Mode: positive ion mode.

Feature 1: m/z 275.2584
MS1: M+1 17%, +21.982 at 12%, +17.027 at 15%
57.070 354 C4H9+
59.050 999 C3H7O+
69.070 46 C5H9+
71.086 644 C5H11+
85.102 521 C6H13+
117.092 80 C6H13O2+
128.954 268
168.947 23
Annotation: Likely formula C16H34O3 ([M+H]+, ion C16H35O3+). Confidence 0.98. It comes off at 7.7 min. CE 35.
Possible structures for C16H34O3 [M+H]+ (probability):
  11% 1-(1-decoxypropan-2-yloxy)propan-2-ol, CCCCCCCCCCOCC(C)OCC(C)O
  8% CC(C)CCCC(C)CCOCC(C)OCC(C)O (in silico)
  81% none of these

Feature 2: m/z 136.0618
73.880 66
94.933 67
119.036 206 C5H3N4+ (NH3 lost)
136.062 999 C5H6N5+ (precursor)
Annotation: The ion is C5H6N5+. Confidence 1.00. It comes off at 7.8 min. CE 35.

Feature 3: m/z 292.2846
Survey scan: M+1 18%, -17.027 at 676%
57.034 35
57.070 427 C4H9+
59.050 999 C3H7O+
69.070 29
71.086 454 C5H11+
85.102 412 C6H13+
99.117 23
117.092 166 C6H13O2+
128.954 178
135.102 94 C6H15O3+
Annotation: Likely formula C16H34O3 ([M+NH4]+, ion C16H38NO3+). Confidence 0.95. It comes off at 7.7 min. CE 35.

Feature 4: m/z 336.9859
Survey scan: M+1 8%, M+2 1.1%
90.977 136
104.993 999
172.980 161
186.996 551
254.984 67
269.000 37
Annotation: No confident match or formula. It comes off at 7.3 min. CE 35.

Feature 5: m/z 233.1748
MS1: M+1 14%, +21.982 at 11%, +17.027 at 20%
56.016 80
57.034 999 C3H5O+
59.049 288 C3H7O+
115.076 102 C6H11O2+
217.909 68
Annotation: Likely formula C12H24O4 ([M+H]+, ion C12H25O4+). Confidence 0.92. It comes off at 7.7 min. CE 35.

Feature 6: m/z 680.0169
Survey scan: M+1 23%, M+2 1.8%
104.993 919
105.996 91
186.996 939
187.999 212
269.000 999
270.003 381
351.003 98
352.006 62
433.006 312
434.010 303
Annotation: Unassigned. It comes off at 7.3 min. CE 35.

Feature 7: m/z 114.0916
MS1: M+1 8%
55.018 19 C3H3O+ (C3H9N lost)
55.055 58 C4H7+ (C2H5NO lost)
67.055 23 C5H7+ (CH5NO lost)
68.050 15 C4H6N+ (C2H6O lost)
69.070 106 C5H9+ (CH3NO lost)
72.081 12 C4H10N+ (C2H2O lost)
79.055 141 C6H7+ (H2O + NH3 lost)
96.081 67 C6H10N+ (H2O lost)
97.065 25 C6H9O+ (NH3 lost)
114.092 999 C6H12NO+ (precursor)
Annotation: The ion is C6H12NO+. Confidence 1.00. It comes off at 7.8 min. CE 35.

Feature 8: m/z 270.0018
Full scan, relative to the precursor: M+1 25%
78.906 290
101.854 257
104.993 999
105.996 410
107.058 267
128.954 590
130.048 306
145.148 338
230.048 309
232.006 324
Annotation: Unknown. It comes off at 7.6 min. CE 35.

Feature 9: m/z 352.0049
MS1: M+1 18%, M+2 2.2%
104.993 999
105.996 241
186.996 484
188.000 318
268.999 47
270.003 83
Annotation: No annotation. It comes off at 7.5 min. CE 35.

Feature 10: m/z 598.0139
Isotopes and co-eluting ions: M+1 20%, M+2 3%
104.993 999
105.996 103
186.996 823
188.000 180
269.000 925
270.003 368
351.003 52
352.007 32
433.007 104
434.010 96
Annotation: No annotation. It comes off at 7.4 min. CE 35.

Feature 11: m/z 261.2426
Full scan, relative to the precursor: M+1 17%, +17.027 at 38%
57.070 341 C4H9+
59.050 999 C3H7O+
71.086 375 C5H11+
85.102 319 C6H13+
103.076 444 C5H11O2+
121.087 47 C5H13O3+
144.928 95
160.902 69
191.963 39
228.744 43
Annotation: Likely formula C15H32O3 ([M+H]+, ion C15H33O3+). Class: Organooxygen compounds. Confidence 0.96. It comes off at 7.8 min. CE 35.
Possible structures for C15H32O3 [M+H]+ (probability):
  45% 1-[2-(2-methoxyethoxy)ethoxy]decane, CCCCCCCCCCOCCOCCOC
  55% none of these

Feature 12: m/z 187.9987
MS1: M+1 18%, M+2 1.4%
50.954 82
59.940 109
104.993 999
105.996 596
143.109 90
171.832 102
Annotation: No confident match or formula. It comes off at 7.6 min. CE 35.

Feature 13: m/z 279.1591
57.070 271 C4H9+
59.050 468 C3H7O+
71.086 148 C5H11+
85.102 92 C6H13+
103.076 308 C5H11O2+
104.079 74
121.029 49 C7H5O2+
149.024 999 C8H5O3+
201.047 77
219.058 176
Annotation: The ion is C16H23O4+. Class: Benzene and substituted derivatives. Confidence 1.00. It comes off at 7.7 min. CE 35.
Possible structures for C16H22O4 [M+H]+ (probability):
  21% Octyl hydrogen phthalate, CCCCCCCCOC(=O)c1ccccc1C(=O)O
  6% Diisobutyl phthalate, CC(C)COC(=O)c1ccccc1C(=O)OCC(C)C
  5% Dibutyl phthalate, CCCCOC(=O)c1ccccc1C(=O)OCCCC
  68% none of these

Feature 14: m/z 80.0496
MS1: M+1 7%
53.039 84 C4H5+ (HCN lost)
55.900 14
73.886 15
80.050 999 C5H6N+ (precursor)
Annotation: The ion is C5H6N+. Confidence 1.00. It comes off at 7.8 min. CE 35.

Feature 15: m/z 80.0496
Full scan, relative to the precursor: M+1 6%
51.023 18 C4H3+ (CH3N lost)
53.039 82 C4H5+ (HCN lost)
63.967 16
80.050 999 C5H6N+ (precursor)
Annotation: The ion is C5H6N+. Confidence 1.00. It comes off at 7.7 min. CE 35.

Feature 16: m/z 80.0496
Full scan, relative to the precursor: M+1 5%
53.039 84 C4H5+ (HCN lost)
59.972 16
75.099 16
80.050 999 C5H6N+ (precursor)
Annotation: The ion is C5H6N+. Confidence 1.00. It comes off at 7.7 min. CE 35.

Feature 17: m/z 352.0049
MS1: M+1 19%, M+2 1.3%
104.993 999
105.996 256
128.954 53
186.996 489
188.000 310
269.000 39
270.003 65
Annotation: No confident match or formula. It comes off at 7.6 min. CE 35.

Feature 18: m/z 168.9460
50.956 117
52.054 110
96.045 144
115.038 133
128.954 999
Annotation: Unknown. It comes off at 7.7 min. CE 35.

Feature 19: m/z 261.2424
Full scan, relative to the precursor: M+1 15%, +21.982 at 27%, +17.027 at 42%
55.072 29
57.070 359 C4H9+
59.050 999 C3H7O+
71.086 248 C5H11+
83.086 27
85.102 156 C6H13+
96.922 52
103.076 316 C5H11O2+
144.187 30
144.928 42
Annotation: Likely formula C15H32O3 ([M+H]+, ion C15H33O3+). Class: Organooxygen compounds. Confidence 0.96. It comes off at 7.6 min. CE 35.
Possible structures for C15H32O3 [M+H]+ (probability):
  45% 1-[2-(2-methoxyethoxy)ethoxy]decane, CCCCCCCCCCOCCOCCOC
  55% none of these

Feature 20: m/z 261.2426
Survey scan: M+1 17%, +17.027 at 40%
57.070 243 C4H9+
59.050 999 C3H7O+
71.086 446 C5H11+
84.081 39
85.102 319 C6H13+
103.076 555 C5H11O2+
144.928 117
160.902 52
176.876 48
220.899 41
Annotation: Likely formula C15H32O3 ([M+H]+, ion C15H33O3+). Class: Organooxygen compounds. Confidence 0.96. It comes off at 7.9 min. CE 35.
Possible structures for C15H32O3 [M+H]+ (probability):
  45% 1-[2-(2-methoxyethoxy)ethoxy]decane, CCCCCCCCCCOCCOCCOC
  55% none of these

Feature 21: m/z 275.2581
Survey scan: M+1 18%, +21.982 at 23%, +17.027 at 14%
57.070 459 C4H9+
59.050 999 C3H7O+
69.070 26
71.086 452 C5H11+
83.086 25
85.102 316 C6H13+
117.091 25
128.954 655
168.947 74
234.918 21
Annotation: Likely formula C16H34O3 ([M+H]+, ion C16H35O3+). Confidence 0.96. It comes off at 7.6 min. CE 35.
Possible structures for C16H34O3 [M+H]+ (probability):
  11% 1-(1-decoxypropan-2-yloxy)propan-2-ol, CCCCCCCCCCOCC(C)OCC(C)O
  8% CC(C)CCCC(C)CCOCC(C)OCC(C)O (in silico)
  81% none of these

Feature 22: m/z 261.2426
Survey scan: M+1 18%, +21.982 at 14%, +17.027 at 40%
57.070 347 C4H9+
59.050 999 C3H7O+
71.086 258 C5H11+
85.102 158 C6H13+
87.106 32
96.922 37
103.076 381 C5H11O2+
121.087 30
144.928 81
160.902 59
Annotation: Likely formula C15H32O3 ([M+H]+, ion C15H33O3+). Class: Organooxygen compounds. Confidence 0.96. It comes off at 7.7 min. CE 35.
Possible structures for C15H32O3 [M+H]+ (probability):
  45% 1-[2-(2-methoxyethoxy)ethoxy]decane, CCCCCCCCCCOCCOCCOC
  55% none of these

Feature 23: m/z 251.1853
57.034 165 C3H5O+
59.050 999 C3H7O+
70.058 54
90.982 49
109.037 51
117.091 66 C6H13O2+
128.954 283
144.928 453
Annotation: Likely formula C12H26O5 ([M+H]+, ion C12H27O5+). Class: Organooxygen compounds. Confidence 0.97. It comes off at 7.8 min. CE 35.
Possible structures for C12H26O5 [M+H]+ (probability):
  45% Tetrapropylene glycol, CC(O)COC(C)COC(C)COC(C)CO
  7% CC(O)COC(C)COCC(C)OCC(C)O
  6% 3-[3-[3-(3-hydroxypropoxy)propoxy]propoxy]propan-1-ol, OCCCOCCCOCCCOCCCO
  42% none of these

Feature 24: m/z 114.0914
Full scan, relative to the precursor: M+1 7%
55.018 24 C3H3O+ (C3H9N lost)
55.055 61 C4H7+ (C2H5NO lost)
67.055 19 C5H7+ (CH5NO lost)
68.050 16 C4H6N+ (C2H6O lost)
69.070 146 C5H9+ (CH3NO lost)
72.081 17 C4H10N+ (C2H2O lost)
79.055 156 C6H7+ (H2O + NH3 lost)
96.081 94 C6H10N+ (H2O lost)
97.065 24 C6H9O+ (NH3 lost)
114.092 999 C6H12NO+ (precursor)
Annotation: The ion is C6H12NO+. Confidence 1.00. It comes off at 7.6 min. CE 35.

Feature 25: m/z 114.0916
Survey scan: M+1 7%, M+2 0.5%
55.018 20 C3H3O+ (C3H9N lost)
55.055 46 C4H7+ (C2H5NO lost)
67.054 11 C5H7+ (CH5NO lost)
68.050 16 C4H6N+ (C2H6O lost)
69.070 127 C5H9+ (CH3NO lost)
79.055 130 C6H7+ (H2O + NH3 lost)
96.081 80 C6H10N+ (H2O lost)
97.065 23 C6H9O+ (NH3 lost)
103.953 11
114.092 999 C6H12NO+ (precursor)
Annotation: The ion is C6H12NO+. Confidence 1.00. It comes off at 7.7 min. CE 35.

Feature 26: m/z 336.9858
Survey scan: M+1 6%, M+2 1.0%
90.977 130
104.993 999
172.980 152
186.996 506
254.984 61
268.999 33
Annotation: Unknown. It comes off at 7.5 min. CE 35.

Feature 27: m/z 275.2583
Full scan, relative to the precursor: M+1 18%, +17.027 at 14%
57.070 334 C4H9+
59.050 999 C3H7O+
69.070 55 C5H9+
71.086 705 C5H11+
83.086 26
85.102 542 C6H13+
117.092 80 C6H13O2+
128.954 101
168.946 20
Annotation: Likely formula C16H34O3 ([M+H]+, ion C16H35O3+). Confidence 0.99. It comes off at 7.8 min. CE 35.
Possible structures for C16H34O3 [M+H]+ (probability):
  11% 1-(1-decoxypropan-2-yloxy)propan-2-ol, CCCCCCCCCCOCC(C)OCC(C)O
  8% CC(C)CCCC(C)CCOCC(C)OCC(C)O (in silico)
  81% none of these

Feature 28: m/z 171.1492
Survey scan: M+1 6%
55.054 417 C4H7+
72.045 999 C3H6NO+ (C6H13N lost)
83.086 343 C6H11+ (C3H8N2O lost)
89.071 536 C3H9N2O+ (C6H10 lost)
102.851 199
103.040 246
139.022 242
171.150 607 C9H19N2O+ (precursor)
Annotation: Likely formula C9H18N2O ([M+H]+, ion C9H19N2O+). Confidence 0.96. It comes off at 7.8 min. CE 35.
Possible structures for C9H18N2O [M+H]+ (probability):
  25% 3-Cyclohexyl-1,1-dimethylurea, CN(C)C(=O)NC1CCCCC1
  75% none of these

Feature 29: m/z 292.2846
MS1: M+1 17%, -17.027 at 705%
57.070 431 C4H9+
59.050 999 C3H7O+
69.070 33
71.086 422 C5H11+
85.102 362 C6H13+
99.117 26
117.091 116 C6H13O2+
128.954 53
135.102 80 C6H15O3+
141.164 25
Annotation: Likely formula C16H34O3 ([M+NH4]+, ion C16H38NO3+). Confidence 0.95. It comes off at 7.8 min. CE 35.

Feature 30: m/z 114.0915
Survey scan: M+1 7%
55.018 33 C3H3O+ (C3H9N lost)
55.055 58 C4H7+ (C2H5NO lost)
67.054 29 C5H7+ (CH5NO lost)
68.050 20 C4H6N+ (C2H6O lost)
69.070 130 C5H9+ (CH3NO lost)
71.086 14 C5H11+ (HNCO lost)
79.055 151 C6H7+ (H2O + NH3 lost)
96.081 78 C6H10N+ (H2O lost)
97.065 36 C6H9O+ (NH3 lost)
114.092 999 C6H12NO+ (precursor)
Annotation: The ion is C6H12NO+. Confidence 1.00. It comes off at 7.9 min. CE 35.

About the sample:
Sample origin: Vibrio cholerae
Mass spectrometer: Thermo Fusion Orbitrap
Study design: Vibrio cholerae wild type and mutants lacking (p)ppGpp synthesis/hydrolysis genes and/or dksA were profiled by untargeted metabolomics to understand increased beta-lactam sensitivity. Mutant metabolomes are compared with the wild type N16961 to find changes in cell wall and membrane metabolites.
Method: hilic pos
Material: bacterial cells
Strain: N16961 background
Sample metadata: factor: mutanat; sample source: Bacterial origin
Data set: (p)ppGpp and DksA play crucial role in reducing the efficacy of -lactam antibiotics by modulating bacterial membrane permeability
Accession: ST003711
